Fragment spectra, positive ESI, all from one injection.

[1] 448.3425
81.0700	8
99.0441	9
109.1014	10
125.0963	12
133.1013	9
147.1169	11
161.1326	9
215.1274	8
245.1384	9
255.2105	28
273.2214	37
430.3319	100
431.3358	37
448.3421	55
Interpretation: The ion is C27H46NO4+. Retention 226 s.
Annotated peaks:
448.3421 precursor
430.3319 C27H44NO3+ (H2O lost)
273.2214 C19H29O+
255.2105 C19H27+
215.1274 C11H19O4+
161.1326 C12H17+
147.1169 C11H15+
133.1013 C10H13+
125.0963 C8H13O+
109.1014 C8H13+
99.0441 C5H7O2+
81.0700 C6H9+

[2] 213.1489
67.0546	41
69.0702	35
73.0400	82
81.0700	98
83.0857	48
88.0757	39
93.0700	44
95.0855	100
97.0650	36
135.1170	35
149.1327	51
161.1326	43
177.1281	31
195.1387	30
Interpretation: The ion is C12H21O3+. Retention 233 s.
Annotated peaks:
195.1387 C12H19O2+ (H2O lost)
177.1281 C12H17O+ (2 H2O lost)
149.1327 C11H17+ (CH2O2 + H2O lost)
135.1170 C10H15+ (C2H6O3 lost)
97.0650 C6H9O+
95.0855 C7H11+
93.0700 C7H9+
83.0857 C6H11+
81.0700 C6H9+
69.0702 C5H9+
67.0546 C5H7+

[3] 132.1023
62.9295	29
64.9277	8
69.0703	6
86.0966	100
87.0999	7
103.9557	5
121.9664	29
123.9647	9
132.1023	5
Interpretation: C6H14NO2+; most likely C6H13NO2 as [M+H]+. No structure assigned. Likely class: Carboxylic acids and derivatives. Retention 234 s.
Annotated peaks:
132.1023 precursor
86.0966 C5H12N+ (CH2O2 lost)
69.0703 C5H9+ (CH5NO2 lost)
Structure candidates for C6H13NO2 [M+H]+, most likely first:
Leucine, CC(C)CC(N)C(=O)O 0.34
Isoleucine, CCC(C)C(N)C(=O)O 0.13
other 0.53

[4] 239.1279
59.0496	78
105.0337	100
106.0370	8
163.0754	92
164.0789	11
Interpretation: C13H19O4+; most likely C13H18O4 as [M+H]+. No structure assigned. Likely class: Benzene and substituted derivatives. Retention 236 s.
Annotated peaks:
163.0754 C10H11O2+ (C3H8O2 lost)
105.0337 C7H5O+
59.0496 C3H7O+
Structure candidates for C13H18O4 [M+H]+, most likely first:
1-(1-hydroxypropan-2-yloxy)propan-2-yl benzoate, CC(CO)OCC(C)OC(=O)c1ccccc1 0.05
3-(3-hydroxypropoxy)propyl benzoate, O=C(OCCCOCCCO)c1ccccc1 0.04
1-(2-hydroxypropoxy)propan-2-yl benzoate, CC(O)COCC(C)OC(=O)c1ccccc1 0.03
other 0.88

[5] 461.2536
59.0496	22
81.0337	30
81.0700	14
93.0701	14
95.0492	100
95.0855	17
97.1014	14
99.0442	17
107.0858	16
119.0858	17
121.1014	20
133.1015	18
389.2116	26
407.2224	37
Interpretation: C26H37O7+; most likely C26H36O7 as [M+H]+. No structure assigned. Retention 237 s.
Annotated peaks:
407.2224 C26H31O4+ (3 H2O lost)
389.2116 C26H29O3+ (H8O4 lost)
133.1015 C10H13+
121.1014 C9H13+
119.0858 C9H11+
107.0858 C8H11+
99.0442 C5H7O2+
97.1014 C7H13+
95.0855 C7H11+
95.0492 C6H7O+
93.0701 C7H9+
81.0700 C6H9+
81.0337 C5H5O+
59.0496 C3H7O+

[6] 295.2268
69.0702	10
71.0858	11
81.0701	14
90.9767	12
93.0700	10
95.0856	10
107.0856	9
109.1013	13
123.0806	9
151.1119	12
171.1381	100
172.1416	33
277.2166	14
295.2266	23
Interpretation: The ion is C18H31O3+. Retention 246 s.
Annotated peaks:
295.2266 precursor
277.2166 C18H29O2+ (H2O lost)
171.1381 C10H19O2+
151.1119 C10H15O+
123.0806 C8H11O+
109.1013 C8H13+
107.0856 C8H11+
95.0856 C7H11+
93.0700 C7H9+
81.0701 C6H9+
71.0858 C5H11+
69.0702 C5H9+

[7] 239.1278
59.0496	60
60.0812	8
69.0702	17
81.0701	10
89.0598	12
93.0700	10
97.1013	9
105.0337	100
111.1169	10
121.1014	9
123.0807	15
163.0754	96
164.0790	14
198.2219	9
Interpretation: C13H19O4+; most likely C13H18O4 as [M+H]+. No structure assigned. Likely class: Benzene and substituted derivatives. Retention 248 s.
Annotated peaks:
163.0754 C10H11O2+ (C3H8O2 lost)
123.0807 C8H11O+
121.1014 C9H13+
111.1169 C8H15+
105.0337 C7H5O+
97.1013 C7H13+
93.0700 C7H9+
89.0598 C4H9O2+
81.0701 C6H9+
69.0702 C5H9+
59.0496 C3H7O+

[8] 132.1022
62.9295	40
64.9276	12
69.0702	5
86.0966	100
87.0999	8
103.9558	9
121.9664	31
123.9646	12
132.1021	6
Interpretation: C6H14NO2+; most likely C6H13NO2 as [M+H]+. No structure assigned. Likely class: Carboxylic acids and derivatives. Retention 249 s.
Annotated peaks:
132.1021 precursor
86.0966 C5H12N+ (CH2O2 lost)
69.0702 C5H9+ (CH5NO2 lost)
Structure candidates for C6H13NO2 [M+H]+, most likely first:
Leucine, CC(C)CC(N)C(=O)O 0.17
Isoleucine, CCC(C)C(N)C(=O)O 0.13
other 0.70

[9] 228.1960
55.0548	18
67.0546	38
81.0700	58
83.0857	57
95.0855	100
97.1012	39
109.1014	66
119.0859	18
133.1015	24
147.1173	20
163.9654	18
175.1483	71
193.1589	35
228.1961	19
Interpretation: The ion is C13H26NO2+. Likely class: Fatty Acyls. Retention 256 s.
Annotated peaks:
228.1961 precursor
193.1589 C13H21O+ (H2O + NH3 lost)
175.1483 C13H19+ (2 H2O + NH3 lost)
147.1173 C11H15+ (C2H11NO2 lost)
133.1015 C10H13+ (C3H13NO2 lost)
119.0859 C9H11+
109.1014 C8H13+
97.1012 C7H13+
95.0855 C7H11+
83.0857 C6H11+
81.0700 C6H9+
67.0546 C5H7+
55.0548 C4H7+

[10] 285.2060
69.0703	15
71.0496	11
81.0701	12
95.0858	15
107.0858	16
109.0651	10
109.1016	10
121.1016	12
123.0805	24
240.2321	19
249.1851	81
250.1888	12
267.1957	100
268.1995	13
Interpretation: C16H29O4+; most likely C16H28O4 as [M+H]+. No structure assigned. Retention 273 s.
Annotated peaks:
267.1957 C16H27O3+ (H2O lost)
249.1851 C16H25O2+ (2 H2O lost)
123.0805 C8H11O+
121.1016 C9H13+
109.1016 C8H13+
109.0651 C7H9O+
107.0858 C8H11+
95.0858 C7H11+
81.0701 C6H9+
71.0496 C4H7O+
69.0703 C5H9+

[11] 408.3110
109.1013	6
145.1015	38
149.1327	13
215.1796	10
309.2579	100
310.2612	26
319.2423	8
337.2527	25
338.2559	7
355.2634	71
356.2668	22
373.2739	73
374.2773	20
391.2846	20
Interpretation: [M+NH4]+ of C24H38O4. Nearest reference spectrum 12-Ketolithocholic acid, CC(CCC(=O)O)C1CCC2C3CCC4CC(O)CCC4(C)C3CC(=O)C12C; the fit is partial, so an isomer is as likely. Retention 282 s.
Annotated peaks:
391.2846 C24H39O4+ (NH3 lost)
373.2739 C24H37O3+ (H2O + NH3 lost)
355.2634 C24H35O2+ (2 H2O + NH3 lost)
337.2527 C24H33O+ (H9NO3 lost)
309.2579 C23H33+ (CH9NO4 lost)
215.1796 C16H23+
149.1327 C11H17+
145.1015 C11H13+
109.1013 C8H13+

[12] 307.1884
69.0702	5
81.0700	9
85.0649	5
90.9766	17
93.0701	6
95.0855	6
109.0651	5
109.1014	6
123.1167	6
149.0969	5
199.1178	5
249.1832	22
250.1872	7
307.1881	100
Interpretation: The ion is C16H28NaO4+. This ion alone may not settle the call. Retention 286 s.
Annotated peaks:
307.1881 precursor
249.1832 C14H26NaO2+ (C2H2O2 lost)
149.0969 C10H13O+
123.1167 C9H15+
109.1014 C8H13+
109.0651 C7H9O+
95.0855 C7H11+
93.0701 C7H9+
85.0649 C5H9O+
81.0700 C6H9+
69.0702 C5H9+

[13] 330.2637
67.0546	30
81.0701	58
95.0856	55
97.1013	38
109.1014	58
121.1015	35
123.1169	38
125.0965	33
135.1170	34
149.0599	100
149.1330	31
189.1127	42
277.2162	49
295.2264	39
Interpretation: C18H36NO4+; most likely C18H32O4 as [M+NH4]+. No structure assigned. Retention 290 s.
Annotated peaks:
295.2264 C18H31O3+ (H2O + NH3 lost)
277.2162 C18H29O2+ (2 H2O + NH3 lost)
189.1127 C9H17O4+
149.1330 C11H17+
149.0599 C9H9O2+
135.1170 C10H15+
125.0965 C8H13O+
123.1169 C9H15+
121.1015 C9H13+
109.1014 C8H13+
97.1013 C7H13+
95.0856 C7H11+
81.0701 C6H9+
67.0546 C5H7+

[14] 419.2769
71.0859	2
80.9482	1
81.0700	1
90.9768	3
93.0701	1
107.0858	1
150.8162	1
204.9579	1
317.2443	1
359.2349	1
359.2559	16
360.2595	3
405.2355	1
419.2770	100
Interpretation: C23H40NaO5+; most likely C23H40O5 as [M+Na]+. No structure assigned. Retention 328 s.
Annotated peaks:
419.2770 precursor
359.2559 C21H36NaO3+ (C2H4O2 lost)
317.2443 C19H34NaO2+
107.0858 C8H11+
93.0701 C7H9+
81.0700 C6H9+
71.0859 C5H11+
Structure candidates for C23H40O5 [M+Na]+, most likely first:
CCCCCC=CCC=CCCCCCCCC(=O)C(O)C(O)COC(C)=O 0.04
C=CCCCCCCCC(OC(C)=O)C1CC(OC(C)=O)C(CCCCC)O1 0.03
CC(=O)OCC(O)CC(=O)CCCCCCCC=CCC=CCCCCCO (in silico) 0.03
other 0.90

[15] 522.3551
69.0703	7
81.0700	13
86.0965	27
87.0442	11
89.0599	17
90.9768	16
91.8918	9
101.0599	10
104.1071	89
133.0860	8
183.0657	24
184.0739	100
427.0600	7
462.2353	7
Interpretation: Level 3: LPC 18:1 | C26H52NO7P | [M+H]+. Retention 344 s.
Annotated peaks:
184.0739 C5H15NO4P+
183.0657 C9H11O4+
104.1071 C5H14NO+
101.0599 C5H9O2+
87.0442 C4H7O2+
86.0965 C5H12N+
81.0700 C6H9+
69.0703 C5H9+

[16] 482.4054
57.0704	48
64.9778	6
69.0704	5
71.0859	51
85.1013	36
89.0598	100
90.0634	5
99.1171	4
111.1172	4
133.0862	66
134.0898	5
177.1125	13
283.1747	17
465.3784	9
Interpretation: C25H56NO7+; most likely C25H52O7 as [M+NH4]+. No structure assigned. Likely class: Organooxygen compounds. Retention 361 s.
Annotated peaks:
465.3784 C25H53O7+ (NH3 lost)
283.1747 C12H27O7+
111.1172 C8H15+
99.1171 C7H15+
85.1013 C6H13+
71.0859 C5H11+
69.0704 C5H9+
57.0704 C4H9+
Structure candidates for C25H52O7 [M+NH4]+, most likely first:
CCCCCCCCCCCCCOCCOCCOCCOCCOCCOCCO 0.30
CC(C)CCCCCCCCCCOCCOCCOCCOCCOCCOCCO 0.11
other 0.59

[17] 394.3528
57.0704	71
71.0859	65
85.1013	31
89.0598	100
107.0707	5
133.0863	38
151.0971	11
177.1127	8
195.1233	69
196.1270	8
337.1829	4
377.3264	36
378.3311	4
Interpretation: C21H48NO5+; most likely C21H44O5 as [M+NH4]+. No structure assigned. Likely class: Organooxygen compounds. Retention 363 s.
Annotated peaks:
377.3264 C21H45O5+ (NH3 lost)
195.1233 C8H19O5+
151.0971 C6H15O4+
107.0707 C4H11O3+
85.1013 C6H13+
71.0859 C5H11+
57.0704 C4H9+
Structure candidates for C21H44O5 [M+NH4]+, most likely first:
2-[2-[2-(2-tridecoxyethoxy)ethoxy]ethoxy]ethanol, CCCCCCCCCCCCCOCCOCCOCCOCCO 0.30
2-[2-[2-[2-(11-methyldodecoxy)ethoxy]ethoxy]ethoxy]ethanol, CC(C)CCCCCCCCCCOCCOCCOCCOCCO 0.05
other 0.65

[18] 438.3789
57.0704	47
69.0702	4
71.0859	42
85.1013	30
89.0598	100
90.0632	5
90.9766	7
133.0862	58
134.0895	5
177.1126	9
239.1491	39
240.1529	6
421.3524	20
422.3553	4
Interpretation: C23H52NO6+; most likely C23H48O6 as [M+NH4]+. No structure assigned. Likely class: Organooxygen compounds. Retention 364 s.
Annotated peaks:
421.3524 C23H49O6+ (NH3 lost)
239.1491 C10H23O6+
85.1013 C6H13+
71.0859 C5H11+
69.0702 C5H9+
57.0704 C4H9+
Structure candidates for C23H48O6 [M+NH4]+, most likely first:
2-[2-[2-[2-(2-tridecoxyethoxy)ethoxy]ethoxy]ethoxy]ethanol, CCCCCCCCCCCCCOCCOCCOCCOCCOCCO 0.30
other 0.70

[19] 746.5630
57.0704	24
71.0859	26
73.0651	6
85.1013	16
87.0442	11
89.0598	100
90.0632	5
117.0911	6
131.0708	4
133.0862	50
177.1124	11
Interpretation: C37H80NO13+; most likely C37H76O13 as [M+NH4]+. No structure assigned. Likely class: Organooxygen compounds. Retention 366 s.
Annotated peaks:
177.1124 C8H17O4+
133.0862 C6H13O3+
131.0708 C6H11O3+
117.0911 C6H13O2+
89.0598 C4H9O2+
87.0442 C4H7O2+
85.1013 C6H13+
73.0651 C4H9O+
71.0859 C5H11+
57.0704 C4H9+
Structure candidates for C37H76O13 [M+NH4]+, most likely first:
CCCCCCCCCCCCCOCCOCCOCCOCCOCCOCCOCCOCCOCCOCCOCCOCCO 0.30
CC(C)CCCCCCCCCCOCCOCCOCCOCCOCCOCCOCCOCCOCCOCCOCCOCCO 0.06
other 0.64

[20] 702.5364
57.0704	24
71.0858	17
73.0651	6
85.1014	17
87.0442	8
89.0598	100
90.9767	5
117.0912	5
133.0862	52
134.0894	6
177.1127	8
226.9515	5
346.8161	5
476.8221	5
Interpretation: C35H76NO12+; most likely C35H72O12 as [M+NH4]+. No structure assigned. Likely class: Organooxygen compounds. Retention 373 s.
Annotated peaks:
177.1127 C8H17O4+
133.0862 C6H13O3+
117.0912 C6H13O2+
89.0598 C4H9O2+
87.0442 C4H7O2+
85.1014 C6H13+
73.0651 C4H9O+
71.0858 C5H11+
57.0704 C4H9+
Structure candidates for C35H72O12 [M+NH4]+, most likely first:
CCCCCCCCCCCCCOCCOCCOCCOCCOCCOCCOCCOCCOCCOCCOCCO 0.30
CC(C)CCCCCCCCCCOCCOCCOCCOCCOCCOCCOCCOCCOCCOCCOCCO 0.08
other 0.62

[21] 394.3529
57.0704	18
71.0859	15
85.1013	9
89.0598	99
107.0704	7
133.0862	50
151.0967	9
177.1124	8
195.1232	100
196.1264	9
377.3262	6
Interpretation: C21H48NO5+; most likely C21H44O5 as [M+NH4]+. No structure assigned. Likely class: Organooxygen compounds. Retention 384 s.
Annotated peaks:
377.3262 C21H45O5+ (NH3 lost)
195.1232 C8H19O5+
151.0967 C6H15O4+
107.0704 C4H11O3+
85.1013 C6H13+
71.0859 C5H11+
57.0704 C4H9+
Structure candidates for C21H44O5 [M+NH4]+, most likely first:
2-[2-[2-(2-tridecoxyethoxy)ethoxy]ethoxy]ethanol, CCCCCCCCCCCCCOCCOCCOCCOCCO 0.30
2-[2-[2-[2-(11-methyldodecoxy)ethoxy]ethoxy]ethoxy]ethanol, CC(C)CCCCCCCCCCOCCOCCOCCOCCO 0.05
other 0.65

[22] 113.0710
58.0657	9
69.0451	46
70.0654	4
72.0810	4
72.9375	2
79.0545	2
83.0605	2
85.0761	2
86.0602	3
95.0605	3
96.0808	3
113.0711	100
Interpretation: C5H9N2O+; most likely C5H8N2O as [M+H]+. No structure assigned. Retention 390 s.
Annotated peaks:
113.0711 precursor
95.0605 C5H7N2+ (H2O lost)
86.0602 C4H8NO+ (HCN lost)
85.0761 C4H9N2+ (CO lost)
83.0605 C4H7N2+ (CH2O lost)
70.0654 C4H8N+ (HNCO lost)
69.0451 C3H5N2+ (C2H4O lost)
58.0657 C3H8N+ (C2HNO lost)
Structure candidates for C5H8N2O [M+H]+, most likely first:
morpholine-4-carbonitrile, N#CN1CCOCC1 0.46
OCCn1ccnc1 0.08
2,3,7,7a-tetrahydroimidazo[5,1-b][1,3]oxazole, C1=NCC2OCCN12 0.03
other 0.43

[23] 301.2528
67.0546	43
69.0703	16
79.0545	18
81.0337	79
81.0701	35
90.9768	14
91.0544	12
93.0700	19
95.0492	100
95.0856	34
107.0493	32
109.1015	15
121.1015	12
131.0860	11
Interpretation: The ion is C21H33O+. Retention 392 s.
Annotated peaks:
131.0860 C10H11+
121.1015 C9H13+
109.1015 C8H13+
107.0493 C7H7O+
95.0856 C7H11+
95.0492 C6H7O+
93.0700 C7H9+
91.0544 C7H7+
81.0701 C6H9+
81.0337 C5H5O+
79.0545 C6H7+
69.0703 C5H9+
67.0546 C5H7+

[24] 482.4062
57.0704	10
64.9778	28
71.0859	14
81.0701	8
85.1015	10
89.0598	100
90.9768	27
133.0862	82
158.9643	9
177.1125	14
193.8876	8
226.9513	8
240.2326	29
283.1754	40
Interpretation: The ion is C25H56NO7+. Likely class: Organooxygen compounds. Retention 395 s.
Annotated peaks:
283.1754 C12H27O7+
240.2326 C15H30NO+
85.1015 C6H13+
81.0701 C6H9+
71.0859 C5H11+
57.0704 C4H9+

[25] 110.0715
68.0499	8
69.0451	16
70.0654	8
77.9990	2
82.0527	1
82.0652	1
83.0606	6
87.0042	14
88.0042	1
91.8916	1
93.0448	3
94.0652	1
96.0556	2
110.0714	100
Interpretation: The ion is C5H8N3+. Retention 408 s.
Annotated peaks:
110.0714 precursor
96.0556 C4H6N3+ (CH2 lost)
93.0448 C5H5N2+ (NH3 lost)
83.0606 C4H7N2+ (HCN lost)
70.0654 C4H8N+ (CN2 lost)
69.0451 C3H5N2+ (C2H3N lost)
68.0499 C4H6N+ (CH2N2 lost)

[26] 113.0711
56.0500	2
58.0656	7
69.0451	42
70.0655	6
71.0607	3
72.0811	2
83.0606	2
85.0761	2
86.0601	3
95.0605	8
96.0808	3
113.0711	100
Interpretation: C5H9N2O+; most likely C5H8N2O as [M+H]+. No structure assigned. Retention 408 s.
Annotated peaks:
113.0711 precursor
95.0605 C5H7N2+ (H2O lost)
86.0601 C4H8NO+ (HCN lost)
85.0761 C4H9N2+ (CO lost)
83.0606 C4H7N2+ (CH2O lost)
71.0607 C3H7N2+ (C2H2O lost)
70.0655 C4H8N+ (HNCO lost)
69.0451 C3H5N2+ (C2H4O lost)
58.0656 C3H8N+ (C2HNO lost)
56.0500 C3H6N+ (C2H3NO lost)
Structure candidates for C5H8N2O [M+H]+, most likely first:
OCCn1ccnc1 0.25
other 0.75

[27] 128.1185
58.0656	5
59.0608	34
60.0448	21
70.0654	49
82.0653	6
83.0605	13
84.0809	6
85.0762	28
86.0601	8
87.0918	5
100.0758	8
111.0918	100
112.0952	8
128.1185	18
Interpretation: The ion is C6H14N3+. Retention 410 s.
Annotated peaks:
128.1185 precursor
111.0918 C6H11N2+ (NH3 lost)
87.0918 C4H11N2+ (C2H3N lost)
85.0762 C4H9N2+ (C2H5N lost)
84.0809 C5H10N+ (CH4N2 lost)
83.0605 C4H7N2+ (C2H7N lost)
82.0653 C5H8N+ (CH6N2 lost)
70.0654 C4H8N+ (C2H6N2 lost)
59.0608 C2H7N2+ (C4H7N lost)
58.0656 C3H8N+ (C3H6N2 lost)
Structure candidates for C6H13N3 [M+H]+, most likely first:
2-(2-methyl-4,5-dihydroimidazol-1-yl)ethanamine, CC1=NCCN1CCN 0.10
other 0.90

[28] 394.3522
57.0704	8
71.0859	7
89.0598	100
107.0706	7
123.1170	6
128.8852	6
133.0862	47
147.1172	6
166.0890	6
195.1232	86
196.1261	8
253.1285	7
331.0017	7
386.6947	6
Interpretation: C21H48NO5+; most likely C21H44O5 as [M+NH4]+. No structure assigned. Likely class: Organooxygen compounds. Retention 411 s.
Annotated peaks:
195.1232 C8H19O5+
147.1172 C11H15+
123.1170 C9H15+
107.0706 C4H11O3+
71.0859 C5H11+
57.0704 C4H9+
Structure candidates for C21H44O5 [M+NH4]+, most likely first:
2-[2-[2-(2-tridecoxyethoxy)ethoxy]ethoxy]ethanol, CCCCCCCCCCCCCOCCOCCOCCOCCO 0.13
2-[2-[2-(2-tridecan-7-yloxyethoxy)ethoxy]ethoxy]ethanol, CCCCCCC(CCCCCC)OCCOCCOCCOCCO 0.06
CCCCCCCCCCCC(C)OCCOCCOCCOCCO (in silico) 0.04
other 0.77

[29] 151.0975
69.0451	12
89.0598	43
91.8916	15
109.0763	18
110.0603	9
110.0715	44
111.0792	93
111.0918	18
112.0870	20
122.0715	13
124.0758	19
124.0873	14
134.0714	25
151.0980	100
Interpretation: The ion is C7H11N4+. Retention 414 s.
Annotated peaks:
151.0980 precursor
134.0714 C7H8N3+ (NH3 lost)
124.0873 C6H10N3+ (HCN lost)
122.0715 C6H8N3+ (CH3N lost)
112.0870 C5H10N3+ (C2HN lost)
111.0918 C6H11N2+ (CN2 lost)
110.0715 C5H8N3+ (C2H3N lost)
109.0763 C6H9N2+ (CH2N2 lost)
69.0451 C3H5N2+ (C4H6N2 lost)

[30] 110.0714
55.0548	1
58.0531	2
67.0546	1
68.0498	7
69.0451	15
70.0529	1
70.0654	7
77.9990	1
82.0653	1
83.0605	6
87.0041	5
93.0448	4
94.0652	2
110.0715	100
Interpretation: The ion is C5H8N3+. Retention 418 s.
Annotated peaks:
110.0715 precursor
93.0448 C5H5N2+ (NH3 lost)
83.0605 C4H7N2+ (HCN lost)
70.0654 C4H8N+ (CN2 lost)
69.0451 C3H5N2+ (C2H3N lost)
68.0498 C4H6N+ (CH2N2 lost)
55.0548 C4H7+ (CHN3 lost)

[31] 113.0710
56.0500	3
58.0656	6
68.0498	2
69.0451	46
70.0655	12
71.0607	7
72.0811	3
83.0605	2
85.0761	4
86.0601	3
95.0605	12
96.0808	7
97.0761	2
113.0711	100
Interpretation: C5H9N2O+; most likely C5H8N2O as [M+H]+. No structure assigned. Retention 419 s.
Annotated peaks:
113.0711 precursor
95.0605 C5H7N2+ (H2O lost)
86.0601 C4H8NO+ (HCN lost)
85.0761 C4H9N2+ (CO lost)
83.0605 C4H7N2+ (CH2O lost)
71.0607 C3H7N2+ (C2H2O lost)
70.0655 C4H8N+ (HNCO lost)
69.0451 C3H5N2+ (C2H4O lost)
68.0498 C4H6N+ (CH3NO lost)
58.0656 C3H8N+ (C2HNO lost)
56.0500 C3H6N+ (C2H3NO lost)
Structure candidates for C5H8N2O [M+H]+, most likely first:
OCCn1ccnc1 0.25
other 0.75

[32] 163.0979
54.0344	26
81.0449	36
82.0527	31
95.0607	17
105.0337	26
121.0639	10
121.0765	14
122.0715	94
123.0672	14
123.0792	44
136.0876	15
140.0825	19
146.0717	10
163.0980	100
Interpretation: The ion is C8H11N4+. Retention 420 s.
Annotated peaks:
163.0980 precursor
146.0717 C8H8N3+ (NH3 lost)
136.0876 C7H10N3+ (HCN lost)
123.0792 C6H9N3+•
123.0672 C5H7N4+ (C3H4 lost)
122.0715 C6H8N3+ (C2H3N lost)
121.0765 C7H9N2+ (CH2N2 lost)
121.0639 C6H7N3+•
95.0607 C5H7N2+ (C3H4N2 lost)
81.0449 C4H5N2+ (C4H6N2 lost)
54.0344 C3H4N+

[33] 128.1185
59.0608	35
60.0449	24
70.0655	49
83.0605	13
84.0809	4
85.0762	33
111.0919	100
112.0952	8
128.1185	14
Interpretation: The ion is C6H14N3+. Retention 420 s.
Annotated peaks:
128.1185 precursor
111.0919 C6H11N2+ (NH3 lost)
85.0762 C4H9N2+ (C2H5N lost)
84.0809 C5H10N+ (CH4N2 lost)
83.0605 C4H7N2+ (C2H7N lost)
70.0655 C4H8N+ (C2H6N2 lost)
59.0608 C2H7N2+ (C4H7N lost)
Structure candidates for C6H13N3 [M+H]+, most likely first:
2-(2-methyl-4,5-dihydroimidazol-1-yl)ethanamine, CC1=NCCN1CCN 0.10
other 0.90

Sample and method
Organism or sample type: Homo sapiens
Instrument: Q Exactive
Study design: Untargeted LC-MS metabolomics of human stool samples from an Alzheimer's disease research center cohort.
Material: stool
Data set: U19 Stanford ADRC Samples
MassIVE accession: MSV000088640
